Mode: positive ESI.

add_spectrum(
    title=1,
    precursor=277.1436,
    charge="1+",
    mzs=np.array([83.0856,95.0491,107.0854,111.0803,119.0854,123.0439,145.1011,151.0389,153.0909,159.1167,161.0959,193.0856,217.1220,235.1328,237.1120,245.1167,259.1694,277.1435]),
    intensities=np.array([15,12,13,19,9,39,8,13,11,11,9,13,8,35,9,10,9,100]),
    annotation=["C6H11+","C6H7O+","C8H11+","C7H11O+","C9H11+","C7H7O2+","C11H13+","C8H7O3+","C9H13O2+","C12H15+","C11H13O+","C11H13O3+ loss of C5H8O","C14H17O2+ loss of C2H4O2","C14H19O3+ loss of C2H2O","C13H17O4+ loss of C3H4","C15H17O3+ loss of CH4O","","precursor"]
)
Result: Ion formula C16H21O4+; adduct and structure open. Estimated probability 0.99. tR 527 s.

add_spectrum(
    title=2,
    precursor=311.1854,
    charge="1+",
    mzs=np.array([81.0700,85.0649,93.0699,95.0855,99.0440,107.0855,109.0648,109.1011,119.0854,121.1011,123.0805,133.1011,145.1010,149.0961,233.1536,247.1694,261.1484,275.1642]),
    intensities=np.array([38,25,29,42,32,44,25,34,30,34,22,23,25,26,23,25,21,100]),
    annotation=["C6H9+","C5H9O+","C7H9+","C7H11+","C5H7O2+","C8H11+","C7H9O+","C8H13+","C9H11+","","C8H11O+","C10H13+","C11H13+","C10H13O+","C15H21O2+ loss of C2H6O3","C16H23O2+ loss of CH2O2 + H2O","C16H21O3+ loss of CH6O2","C17H23O3+ loss of 2 H2O"]
)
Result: Ion formula C17H27O5+; adduct and structure open. Estimated probability 0.99. tR 532 s.

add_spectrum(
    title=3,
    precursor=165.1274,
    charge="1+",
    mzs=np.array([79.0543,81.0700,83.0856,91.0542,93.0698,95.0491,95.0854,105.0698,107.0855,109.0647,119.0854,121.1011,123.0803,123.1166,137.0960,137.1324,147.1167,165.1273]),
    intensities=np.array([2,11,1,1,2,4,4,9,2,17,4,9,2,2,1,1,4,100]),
    annotation=["C6H7+ loss of C5H10O","C6H9+ loss of C5H8O","C6H11+ loss of C5H6O","C7H7+ loss of C4H10O","C7H9+ loss of C4H8O","C6H7O+ loss of C5H10","C7H11+ loss of C4H6O","C8H9+ loss of C3H8O","C8H11+ loss of C3H6O","C7H9O+ loss of C4H8","C9H11+ loss of C2H6O","","C8H11O+ loss of C3H6","C9H15+ loss of C2H2O","","C10H17+ loss of CO","C11H15+ loss of H2O","precursor"]
)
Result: Ion formula C11H17O+; adduct and structure open. Estimated probability 1.00. tR 530 s.

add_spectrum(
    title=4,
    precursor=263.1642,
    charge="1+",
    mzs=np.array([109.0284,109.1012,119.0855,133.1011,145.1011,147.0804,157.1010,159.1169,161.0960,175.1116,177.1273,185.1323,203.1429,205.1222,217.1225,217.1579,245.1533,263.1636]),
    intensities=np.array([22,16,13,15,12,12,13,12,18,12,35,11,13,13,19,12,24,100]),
    annotation=["C6H5O2+","C8H13+","C9H11+","C10H13+","C11H13+","C10H11O+","C12H13+","C12H15+","C11H13O+","C12H15O+ loss of C4H8O2","C12H17O+ loss of C4H6O2","C14H17+ loss of C2H6O3","C14H19O+ loss of C2H4O2","C13H17O2+ loss of C3H6O","C14H17O2+ loss of C2H6O","C15H21O+ loss of CH2O2","C16H21O2+ loss of H2O","precursor"]
)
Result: Ion formula C16H23O3+; adduct and structure open. Estimated probability 1.00. tR 516 s.

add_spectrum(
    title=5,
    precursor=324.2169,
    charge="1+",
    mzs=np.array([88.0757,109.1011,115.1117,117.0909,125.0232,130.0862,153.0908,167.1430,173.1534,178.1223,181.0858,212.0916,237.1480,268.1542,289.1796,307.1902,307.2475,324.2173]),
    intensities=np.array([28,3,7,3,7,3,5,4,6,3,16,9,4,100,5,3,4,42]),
    annotation=["C4H10NO+","","C7H15O+","","C6H5O3+","","C9H13O2+","","C10H21O2+","","C10H13O3+","C10H14NO4+","","C14H22NO4+ loss of C4H8","C18H25O3+ loss of H2O + NH3","","","precursor"]
)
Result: Ion formula C18H30NO4+; adduct and structure open. Estimated probability 0.99. tR 541 s.

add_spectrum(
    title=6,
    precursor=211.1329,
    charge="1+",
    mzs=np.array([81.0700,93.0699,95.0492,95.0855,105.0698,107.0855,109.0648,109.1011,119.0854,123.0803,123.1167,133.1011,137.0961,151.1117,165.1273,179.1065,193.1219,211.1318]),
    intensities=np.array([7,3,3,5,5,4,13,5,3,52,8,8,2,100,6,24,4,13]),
    annotation=["C6H9+","C7H9+","C6H7O+","C7H11+","C8H9+","C8H11+","C7H9O+","C8H13+","C9H11+ loss of C3H8O3","C8H11O+ loss of C4H8O2","C9H15+ loss of C3H4O3","C10H13+ loss of C2H6O3","C9H13O+ loss of C3H6O2","C10H15O+ loss of C2H4O2","C11H17O+ loss of CH2O2","C11H15O2+ loss of CH4O","C12H17O2+ loss of H2O","precursor"]
)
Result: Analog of Methyl jasmonate (CCC=CCC1C(=O)CCC1CC(=O)OC); mass difference -14.0157, -CH2. Likely C12H18O3, observed as [M+H]+. The scaffold is a hypothesis. tR 525 s.

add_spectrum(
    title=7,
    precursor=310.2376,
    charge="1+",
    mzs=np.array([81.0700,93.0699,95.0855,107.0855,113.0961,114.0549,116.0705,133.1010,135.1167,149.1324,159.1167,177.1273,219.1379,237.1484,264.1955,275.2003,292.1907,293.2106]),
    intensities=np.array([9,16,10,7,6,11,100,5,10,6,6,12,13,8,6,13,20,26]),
    annotation=["C6H9+","C7H9+","C7H11+","C8H11+","C7H13O+","C5H8NO2+","C5H10NO2+","C10H13+","C10H15+","C11H17+","C12H15+","C12H17O+","","C14H21O3+ loss of C4H11N","C16H26NO2+ loss of C2H6O","C18H27O2+ loss of H2O + NH3","","C18H29O3+ loss of NH3"]
)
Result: Ion formula C18H32NO3+; adduct and structure open. Estimated probability 1.00. tR 520 s.

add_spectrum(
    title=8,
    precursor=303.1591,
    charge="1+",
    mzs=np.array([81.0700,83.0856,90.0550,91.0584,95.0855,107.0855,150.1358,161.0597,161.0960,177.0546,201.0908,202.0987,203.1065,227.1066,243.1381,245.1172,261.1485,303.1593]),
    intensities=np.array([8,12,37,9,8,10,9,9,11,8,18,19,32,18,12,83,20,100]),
    annotation=["C6H9+","C6H11+","","","C7H11+","C8H11+","","C10H9O2+","C11H13O+","C10H9O3+","C13H13O2+","C13H14O2+•","C13H15O2+","C15H15O2+ loss of C3H8O2","C16H19O2+ loss of C2H4O2","C15H17O3+ loss of C3H6O","C16H21O3+ loss of C2H2O","precursor"]
)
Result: Ion formula C18H23O4+; adduct and structure open. Estimated probability 1.00. tR 528 s.

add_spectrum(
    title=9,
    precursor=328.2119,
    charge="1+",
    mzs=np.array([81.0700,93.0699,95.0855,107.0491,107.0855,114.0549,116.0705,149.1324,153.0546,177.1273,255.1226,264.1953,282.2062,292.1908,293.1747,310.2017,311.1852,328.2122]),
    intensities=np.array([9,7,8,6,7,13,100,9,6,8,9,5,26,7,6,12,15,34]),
    annotation=["C6H9+","C7H9+","C7H11+","C7H7O+","C8H11+","C5H8NO2+","C5H10NO2+","C11H17+","C8H9O3+","C12H17O+","C13H19O5+ loss of C4H11N","C16H26NO2+ loss of CH2O2 + H2O","C16H28NO3+ loss of CH2O2","C17H26NO3+ loss of 2 H2O","C17H25O4+ loss of H2O + NH3","C17H28NO4+ loss of H2O","C17H27O5+ loss of NH3","precursor"]
)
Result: Ion formula C17H30NO5+; adduct and structure open. Likely class: Carboxylic acids and derivatives. Estimated probability 1.00. tR 523 s.

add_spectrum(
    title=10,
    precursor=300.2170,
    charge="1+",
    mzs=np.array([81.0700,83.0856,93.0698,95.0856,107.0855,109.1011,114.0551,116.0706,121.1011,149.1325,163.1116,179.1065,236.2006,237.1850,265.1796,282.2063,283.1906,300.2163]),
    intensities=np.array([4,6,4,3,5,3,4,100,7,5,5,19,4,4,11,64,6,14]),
    annotation=["","C6H11+","C7H9+","","C8H11+","","","C5H10NO2+","","C11H17+","C11H15O+","","","","C16H25O3+ loss of H2O + NH3","C16H28NO3+ loss of H2O","C16H27O4+ loss of NH3","precursor"]
)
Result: C16H30NO4+; most likely C16H29NO4 as [M+H]+. No structure assigned. Likely class: Carboxylic acids and derivatives. Estimated probability 0.94. tR 527 s.
Ranked candidates for C16H29NO4 [M+H]+: 3-hydroxyundecanoyl proline, CCCCCCCCC(O)CC(=O)N1CCCC1C(=O)O (in silico) 0.09; not listed 0.91

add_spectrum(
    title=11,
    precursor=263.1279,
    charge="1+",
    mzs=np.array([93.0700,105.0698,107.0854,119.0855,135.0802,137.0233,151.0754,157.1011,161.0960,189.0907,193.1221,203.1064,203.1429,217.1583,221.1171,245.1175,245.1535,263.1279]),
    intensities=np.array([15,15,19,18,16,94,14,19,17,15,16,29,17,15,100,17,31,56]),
    annotation=["C7H9+","C8H9+","C8H11+","C9H11+","C9H11O+","C7H5O3+","C9H11O2+","C12H13+","C11H13O+","C12H13O2+ loss of C3H6O2","C12H17O2+ loss of C3H2O2","C13H15O2+ loss of C2H4O2","","","C13H17O3+ loss of C2H2O","C15H17O3+ loss of H2O","","precursor"]
)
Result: Ion formula C15H19O4+; adduct and structure open. Estimated probability 1.00. tR 537 s.

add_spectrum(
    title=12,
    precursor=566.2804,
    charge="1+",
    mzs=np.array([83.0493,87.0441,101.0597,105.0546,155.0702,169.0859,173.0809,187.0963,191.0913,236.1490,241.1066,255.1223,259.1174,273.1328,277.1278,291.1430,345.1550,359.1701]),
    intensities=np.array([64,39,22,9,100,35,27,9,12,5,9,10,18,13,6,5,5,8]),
    annotation=["C5H7O+","C4H7O2+","C5H9O2+","C4H9O3+","C8H11O3+","C9H13O3+","C8H13O4+","C9H15O4+","C8H15O5+","C10H22NO5+","C12H17O5+","C13H19O5+","C12H19O6+","C13H21O6+","C12H21O7+","C13H23O7+","C16H25O8+","C17H27O8+"]
)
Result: C25H44NO13+; most likely C25H40O13 as [M+NH4]+. No structure assigned. Likely class: Carboxylic acids and derivatives. Estimated probability 1.00. tR 519 s.

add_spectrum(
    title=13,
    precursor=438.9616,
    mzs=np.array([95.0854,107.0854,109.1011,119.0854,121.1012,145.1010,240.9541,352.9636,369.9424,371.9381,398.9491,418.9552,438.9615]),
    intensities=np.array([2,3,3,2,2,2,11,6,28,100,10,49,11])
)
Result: Not annotated. tR 536 s.

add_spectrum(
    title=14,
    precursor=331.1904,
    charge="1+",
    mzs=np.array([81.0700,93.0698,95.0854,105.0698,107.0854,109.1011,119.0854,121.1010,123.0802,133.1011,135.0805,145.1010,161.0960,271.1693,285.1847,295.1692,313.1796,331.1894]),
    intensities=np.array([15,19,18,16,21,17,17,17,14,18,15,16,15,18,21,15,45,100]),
    annotation=["C6H9+","C7H9+","C7H11+","C8H9+","C8H11+","C8H13+","C9H11+","","C8H11O+","C10H13+","C9H11O+","C11H13+","C11H13O+","C18H23O2+ loss of C2H4O2","C19H25O2+ loss of CH2O2","C20H23O2+ loss of 2 H2O","C20H25O3+ loss of H2O","precursor"]
)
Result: Ion formula C20H27O4+; adduct and structure open. Estimated probability 0.99. tR 539 s.

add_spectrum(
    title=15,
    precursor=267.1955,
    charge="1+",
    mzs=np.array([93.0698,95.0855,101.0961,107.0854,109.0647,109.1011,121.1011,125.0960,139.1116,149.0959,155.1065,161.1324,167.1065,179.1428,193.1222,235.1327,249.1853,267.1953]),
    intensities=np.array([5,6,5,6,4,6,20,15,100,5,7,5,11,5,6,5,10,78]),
    annotation=["C7H9+","C7H11+","C6H13O+","C8H11+","C7H9O+","C8H13+","","C8H13O+","C9H15O+","C10H13O+","C9H15O2+","C12H17+","C10H15O2+","C12H19O+ loss of C4H8O2","C12H17O2+ loss of C4H10O","","C16H25O2+ loss of H2O","precursor"]
)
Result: Ion formula C16H27O3+; adduct and structure open. Estimated probability 0.96. tR 525 s.

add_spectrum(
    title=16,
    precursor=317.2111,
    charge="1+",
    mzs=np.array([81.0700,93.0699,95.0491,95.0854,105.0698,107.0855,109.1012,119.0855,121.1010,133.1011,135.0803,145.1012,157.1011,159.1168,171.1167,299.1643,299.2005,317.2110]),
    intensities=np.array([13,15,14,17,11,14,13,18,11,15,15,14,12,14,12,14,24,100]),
    annotation=["C6H9+","C7H9+","C6H7O+","C7H11+","C8H9+","C8H11+","C8H13+","C9H11+","","C10H13+","C9H11O+","C11H13+","C12H13+","C12H15+","C13H15+","","C20H27O2+ loss of H2O","precursor"]
)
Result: C20H29O3+; most likely C20H28O3 as [M+H]+. No structure assigned. Estimated probability 0.85. tR 530 s.
Ranked candidates for C20H28O3 [M+H]+: Gestronol, CC(=O)C1(O)CCC2C3CCC4=CC(=O)CCC4C3CCC21C 0.12; CC1=C2C(=O)CC2(C)C2CC3C4(O)CC(C)C2(CC1)C3(C)CO4 0.03; not listed 0.85

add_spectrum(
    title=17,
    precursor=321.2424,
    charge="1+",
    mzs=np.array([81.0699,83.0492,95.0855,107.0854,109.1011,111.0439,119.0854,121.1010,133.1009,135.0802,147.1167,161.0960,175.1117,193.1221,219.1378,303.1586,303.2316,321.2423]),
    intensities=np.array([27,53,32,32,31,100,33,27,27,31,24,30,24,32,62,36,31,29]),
    annotation=["C6H9+","C5H7O+","C7H11+","C8H11+","C8H13+","C6H7O2+","C9H11+","","C10H13+","C9H11O+","C11H15+","C11H13O+","C12H15O+","C12H17O2+","C14H19O2+","","C20H31O2+ loss of H2O","precursor"]
)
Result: Ion formula C20H33O3+; adduct and structure open. Estimated probability 1.00. tR 534 s.

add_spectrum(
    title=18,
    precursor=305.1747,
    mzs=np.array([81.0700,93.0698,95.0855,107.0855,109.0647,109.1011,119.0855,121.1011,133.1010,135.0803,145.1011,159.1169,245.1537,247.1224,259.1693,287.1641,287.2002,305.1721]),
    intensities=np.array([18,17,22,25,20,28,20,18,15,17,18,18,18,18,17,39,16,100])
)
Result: Unknown. tR 528 s.

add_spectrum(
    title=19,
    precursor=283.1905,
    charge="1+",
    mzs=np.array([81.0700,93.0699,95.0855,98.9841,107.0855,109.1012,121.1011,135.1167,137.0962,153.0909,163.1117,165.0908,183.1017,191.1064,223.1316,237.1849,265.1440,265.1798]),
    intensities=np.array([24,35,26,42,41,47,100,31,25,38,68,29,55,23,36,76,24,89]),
    annotation=["C6H9+","C7H9+","C7H11+","","C8H11+","C8H13+","","C10H15+","C9H13O+","C9H13O2+","C11H15O+","C10H13O2+","C10H15O3+","","","C15H25O2+ loss of CH2O2","","C16H25O3+ loss of H2O"]
)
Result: Ion formula C16H27O4+; adduct and structure open. Estimated probability 1.00. tR 526 s.

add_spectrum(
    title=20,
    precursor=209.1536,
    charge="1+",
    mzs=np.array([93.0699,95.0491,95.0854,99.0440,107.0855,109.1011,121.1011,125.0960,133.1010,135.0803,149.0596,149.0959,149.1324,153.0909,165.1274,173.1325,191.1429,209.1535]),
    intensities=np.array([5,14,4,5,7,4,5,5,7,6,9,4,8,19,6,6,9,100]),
    annotation=["C7H9+","C6H7O+","C7H11+","C5H7O2+","C8H11+","C8H13+","","C8H13O+ loss of C5H8O","C10H13+ loss of C3H8O2","C9H11O+ loss of C4H10O","","C10H13O+ loss of C3H8O","C11H17+ loss of C2H4O2","C9H13O2+ loss of C4H8","C11H17O+ loss of C2H4O","C13H17+ loss of 2 H2O","C13H19O+ loss of H2O","precursor"]
)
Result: Ion formula C13H21O2+; adduct and structure open. Estimated probability 1.00. tR 529 s.

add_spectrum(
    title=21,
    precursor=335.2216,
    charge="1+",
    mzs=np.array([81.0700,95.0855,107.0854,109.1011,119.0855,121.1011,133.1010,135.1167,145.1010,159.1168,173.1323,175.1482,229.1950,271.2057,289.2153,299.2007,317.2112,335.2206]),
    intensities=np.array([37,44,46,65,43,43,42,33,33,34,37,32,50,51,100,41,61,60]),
    annotation=["C6H9+","C7H11+","C8H11+","C8H13+","C9H11+","","C10H13+","C10H15+","C11H13+","C12H15+","C13H17+","C13H19+","C17H25+","C19H27O+ loss of CH2O2 + H2O","C19H29O2+ loss of CH2O2","C20H27O2+ loss of 2 H2O","C20H29O3+ loss of H2O","precursor"]
)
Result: Ion formula C20H31O4+; adduct and structure open. Estimated probability 1.00. tR 543 s.

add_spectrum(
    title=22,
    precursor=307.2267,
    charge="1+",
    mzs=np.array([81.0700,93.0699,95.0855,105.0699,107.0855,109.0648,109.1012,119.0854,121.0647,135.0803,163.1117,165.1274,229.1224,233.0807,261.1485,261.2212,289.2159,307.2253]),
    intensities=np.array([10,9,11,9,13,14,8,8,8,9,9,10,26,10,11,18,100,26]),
    annotation=["C6H9+","C7H9+","C7H11+","C8H9+","C8H11+","C7H9O+","C8H13+","C9H11+","C8H9O+","C9H11O+","C11H15O+","C11H17O+","","","","C18H29O+ loss of CH2O2","C19H29O2+ loss of H2O","precursor"]
)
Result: Ion formula C19H31O3+; adduct and structure open. Estimated probability 1.00. tR 536 s.

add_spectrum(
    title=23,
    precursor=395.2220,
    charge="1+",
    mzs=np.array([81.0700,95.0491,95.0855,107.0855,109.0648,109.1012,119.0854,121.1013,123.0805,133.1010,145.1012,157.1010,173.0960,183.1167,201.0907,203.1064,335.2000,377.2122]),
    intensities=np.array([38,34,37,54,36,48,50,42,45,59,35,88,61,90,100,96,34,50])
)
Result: Unassigned. tR 518 s.

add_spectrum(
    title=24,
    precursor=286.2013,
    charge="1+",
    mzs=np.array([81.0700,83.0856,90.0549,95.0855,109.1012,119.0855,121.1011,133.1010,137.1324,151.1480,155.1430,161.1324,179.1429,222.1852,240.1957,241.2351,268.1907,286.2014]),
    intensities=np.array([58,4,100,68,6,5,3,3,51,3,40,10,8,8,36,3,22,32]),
    annotation=["C6H9+","C6H11+","C3H8NO2+","C7H11+","C8H13+","C9H11+","","","C10H17+","","C10H19O+","C12H17+","C12H19O+","C14H24NO+ loss of CH2O2 + H2O","C14H26NO2+ loss of CH2O2","","C15H26NO3+ loss of H2O","precursor"]
)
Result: Ion formula C15H28NO4+; adduct and structure open. Likely class: Carboxylic acids and derivatives. Estimated probability 1.00. tR 525 s.

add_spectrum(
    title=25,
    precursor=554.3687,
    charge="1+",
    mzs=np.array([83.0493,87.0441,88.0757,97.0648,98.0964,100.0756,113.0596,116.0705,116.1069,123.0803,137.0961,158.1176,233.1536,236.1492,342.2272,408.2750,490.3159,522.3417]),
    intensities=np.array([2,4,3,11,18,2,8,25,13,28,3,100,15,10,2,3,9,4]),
    annotation=["","C4H7O2+","","C6H9O+","C6H12N+","","C6H9O2+","C5H10NO2+","C6H14NO+","C8H11O+","","C8H16NO2+","C15H21O2+","C10H22NO5+","","","C28H44NO6+ loss of C2H8O2","C29H48NO7+ loss of CH4O"]
)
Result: C30H52NO8+; most likely C30H51NO8 as [M+H]+. No structure assigned. Likely class: Organooxygen compounds. Estimated probability 0.96. tR 533 s.
Ranked candidates: CCC1OC(=O)C(C)=CC(C)C(OC2OC(C)CC(N(C)C)C2O)C(C)(OC)CC(C)C(=O)C(C)=CC1(C)O as [M+H]+ 0.25; CCC1OC(=O)C(C)C(O)C(C)C(OC2OC(C)CC(N(C)C)C2O)C(C)(OC)CC(C)C(=O)C(C)=CC1(C)O as [M+H-H2O]+ 0.06; CCC1OC(=O)C(C)C(O)C(C)C(OC2OC(C)CC(N(C)C)C2O)C(C)(OC)CC(C)=C2OC1(C)C=C2C as [M+H]+ 0.06; CCC1OC(=O)C(C)C(=O)C(C)C(OC2OC(C)CC(N(C)C)C2O)C(C)(OC)CC(C)C(=O)C(C)=CC1C as [M+H]+ (in silico) 0.03; not listed 0.60

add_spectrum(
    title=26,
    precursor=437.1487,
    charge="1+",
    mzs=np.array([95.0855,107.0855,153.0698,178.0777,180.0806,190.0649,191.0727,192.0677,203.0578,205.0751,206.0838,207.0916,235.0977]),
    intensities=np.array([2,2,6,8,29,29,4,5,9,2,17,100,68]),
    annotation=["","","C12H9+","","C13H10N+","C14H8N+","","","C8H12ClN2O2+ (*n1c(CCCC)nc(Cl)c1C(=O)O)","C14H9N2+","C14H10N2+•","C14H11N2+","C14H11N4+ (*Cc1ccc(-c2ccccc2-c2nn[nH]n2)cc1)"]
)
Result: C22H21ClN6O2, seen as [M+H]+. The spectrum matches Losartan carboxylic acid, CCCCc1nc(Cl)c(C(=O)O)n1Cc1ccc(-c2ccccc2-c2nn[nH]n2)cc1 (MSI level 2). Regioisomers cannot be ruled out by MS2. Compound class: Benzene and substituted derivatives. tR 521 s.

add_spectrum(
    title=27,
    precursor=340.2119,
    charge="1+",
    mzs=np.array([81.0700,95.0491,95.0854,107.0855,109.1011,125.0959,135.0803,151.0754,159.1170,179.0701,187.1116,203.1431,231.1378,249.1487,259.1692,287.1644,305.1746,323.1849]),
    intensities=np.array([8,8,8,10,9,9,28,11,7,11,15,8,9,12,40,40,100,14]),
    annotation=["C6H9+","C6H7O+","C7H11+","C8H11+","C8H13+","C8H13O+","C9H11O+","C9H11O2+","C12H15+","C10H11O3+","C13H15O+","C14H19O+","C15H19O2+","C15H21O3+ loss of C3H9NO2","C17H23O2+ loss of CH7NO3","C18H23O3+ loss of 2 H2O + NH3","C18H25O4+ loss of H2O + NH3","C18H27O5+ loss of NH3"]
)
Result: C18H30NO5+; most likely C18H26O5 as [M+NH4]+. No structure assigned. Estimated probability 0.99. tR 528 s.

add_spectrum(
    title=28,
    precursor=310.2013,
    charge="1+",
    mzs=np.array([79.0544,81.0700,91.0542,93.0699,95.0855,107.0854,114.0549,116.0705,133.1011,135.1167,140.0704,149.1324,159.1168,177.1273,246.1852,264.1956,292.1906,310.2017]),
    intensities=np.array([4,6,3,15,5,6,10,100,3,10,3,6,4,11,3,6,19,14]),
    annotation=["C6H7+","C6H9+","","C7H9+","C7H11+","C8H11+","C5H8NO2+","C5H10NO2+","","C10H15+","","C11H17+","C12H15+","C12H17O+","","C16H26NO2+ loss of CH2O2","C17H26NO3+ loss of H2O","precursor"]
)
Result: Ion formula C17H28NO4+; adduct and structure open. Likely class: Carboxylic acids and derivatives. Estimated probability 1.00. tR 516 s.

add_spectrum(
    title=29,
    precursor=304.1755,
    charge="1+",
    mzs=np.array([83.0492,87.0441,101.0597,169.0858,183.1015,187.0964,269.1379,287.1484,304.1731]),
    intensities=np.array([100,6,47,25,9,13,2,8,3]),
    annotation=["C5H7O+","C4H7O2+","C5H9O2+","C9H13O3+","C10H15O3+","C9H15O4+","","C14H23O6+ loss of NH3","precursor"]
)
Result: Ion formula C14H26NO6+; adduct and structure open. Estimated probability 1.00. tR 541 s.

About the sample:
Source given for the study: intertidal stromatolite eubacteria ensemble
Mass spectrometer: Q Exactive
Setting: stromatolite barrage pool
Method: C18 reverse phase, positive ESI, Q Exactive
Site: S2
Material: pool water (dissolved organic matter)
Study: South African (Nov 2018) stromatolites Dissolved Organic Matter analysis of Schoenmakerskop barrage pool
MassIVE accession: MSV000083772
